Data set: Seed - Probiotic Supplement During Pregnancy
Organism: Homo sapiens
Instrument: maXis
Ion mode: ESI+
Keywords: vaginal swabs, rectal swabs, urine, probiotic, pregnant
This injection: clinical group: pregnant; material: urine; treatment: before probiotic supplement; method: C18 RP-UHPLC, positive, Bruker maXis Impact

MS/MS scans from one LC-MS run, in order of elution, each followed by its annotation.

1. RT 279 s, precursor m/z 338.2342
[85.0297:44] C4H5O2+
[91.0552:9] C7H7+
[93.0704:22] C7H9+
[94.0766:4]
[105.0717:5] C8H9+
[107.0873:20] C8H11+
[117.0721:4]
[131.0847:10]
[133.1020:8] C10H13+
[135.0825:5] C9H11O+
[135.1174:30] C10H15+
[136.1209:4]
[144.1034:12] C7H14NO2+
[149.1352:7]
[157.0497:4]
[159.1188:9] C12H15+
[175.1500:4]
[177.1282:8] C12H17O+
[203.1431:9]
[219.1759:100] C15H23O+
[220.1794:10]
[338.2341:43] precursor
-> The ion is C19H32NO4+.

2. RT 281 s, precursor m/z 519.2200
[187.0761:4] C12H11O2+
[199.0243:8]
[341.1472:3]
[342.2633:2]
[343.1885:100] C19H28NaO4+
[344.1913:22]
[345.1924:2]
[389.2456:3]
[519.2192:49] precursor
-> C25H36NaO10+; most likely C25H36O10 as [M+Na]+. No structure assigned.

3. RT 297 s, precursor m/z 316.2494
[85.0299:100] C4H5O2+
[144.1016:15]
[149.0625:8]
[159.0189:5]
[210.1280:5]
[257.1769:11] C14H25O4+
[316.2499:20] precursor
-> The ion is C17H34NO4+. Likely class: Fatty Acyls.

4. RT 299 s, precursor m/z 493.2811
[109.1014:5] C8H13+
[111.0817:14] C7H11O+
[135.1151:5]
[145.1011:9]
[147.1185:9] C11H15+
[149.1344:10] C11H17+
[153.1293:6] C10H17O+
[159.1177:7] C12H15+
[161.1333:9] C12H17+
[163.1129:17] C11H15O+
[175.1492:5] C13H19+
[189.1281:11] C13H17O+
[203.1429:8]
[205.1623:8]
[255.2075:6]
[257.2290:6] C19H29+
[281.2269:59] C21H29+
[282.2308:19]
[299.2380:100] C21H31O+
[300.2409:32]
[317.2469:51]
[318.2486:13]
-> The ion is C27H41O8+. Likely class: Steroids and steroid derivatives.

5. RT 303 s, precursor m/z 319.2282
[95.0871:32] C7H11+
[105.0716:23] C8H9+
[107.0867:39] C8H11+
[109.1025:70] C8H13+
[119.0869:28] C9H11+
[121.1026:77] C9H13+
[123.1178:23] C9H15+
[133.1021:41] C10H13+
[135.1179:33] C10H15+
[139.1129:27] C9H15O+
[145.1023:29] C11H13+
[147.1182:57] C11H15+
[149.1342:34] C11H17+
[159.1184:33] C12H15+
[165.1285:33] C11H17O+
[173.1337:28] C13H17+
[191.1437:24] C13H19O+
[199.1493:29] C15H19+
[255.2121:100] C19H27+
[273.2221:81] C19H29O+
[283.2080:26] C20H27O+
[301.2184:39] C20H29O2+
-> The ion is C20H31O3+. Likely class: Prenol lipids.

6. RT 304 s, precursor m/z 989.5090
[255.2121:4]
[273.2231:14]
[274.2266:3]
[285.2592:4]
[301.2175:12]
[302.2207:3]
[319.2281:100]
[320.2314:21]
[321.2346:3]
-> Not annotated.

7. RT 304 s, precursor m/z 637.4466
[121.1018:10] C9H13+
[133.1041:4]
[135.1178:4]
[158.0575:16]
[159.1192:5]
[165.1306:5]
[175.1491:5]
[187.0039:7]
[193.1246:4] C12H17O2+
[215.1831:4]
[233.0075:8]
[255.2115:16] C19H27+
[273.2216:39] C19H29O+
[274.2252:9]
[275.0212:5]
[283.2090:7] C20H27O+
[285.2626:11]
[301.2174:28] C20H29O2+
[302.2246:7]
[319.2281:100] C20H31O3+
[320.2290:25]
[491.1989:4]
-> Level 3: C20H30O3 | [2M+H]+ | Steviol or isomer | C=C1CC23CCC4C(C)(C(=O)O)CCCC4(C)C2CCC1(O)C3. Belongs to Prenol lipids.

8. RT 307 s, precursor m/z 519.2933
[121.1026:3]
[135.1171:3] C10H15+
[149.1341:7]
[157.0119:3] C4H6NaO5+
[163.0018:17] C6H4NaO4+
[163.1493:4] C12H19+
[175.1495:5] C13H19+
[181.0120:7] C6H6NaO5+
[189.1653:5] C14H21+
[199.0225:100] C6H8NaO6+
[200.0252:6]
[201.0250:2]
[203.1833:3]
[217.0333:20] C6H10NaO7+
[232.9964:3]
[285.2587:13]
[286.2620:4]
[343.2604:3]
[517.2473:6]
[519.2927:55] precursor
-> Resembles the [M+Na]+ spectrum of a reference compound (CC(CC(=O)O)C1CCC2C3C(O)CC4CC(OC5OC(C(=O)O)C(O)C(O)C5O)CCC4(C)C3CCC12C, m/z 577.2983); the precursor differs by -C2H2O2. 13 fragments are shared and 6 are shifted. That gives C27H44O8 ([M+Na]+). The link is tentative.

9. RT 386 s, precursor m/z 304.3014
[91.0555:100] C7H7+
[92.0594:6]
[212.2387:82] C14H30N+
[213.2425:10]
[304.3008:63] precursor
-> The ion is C21H38N+. Likely class: Benzene and substituted derivatives.
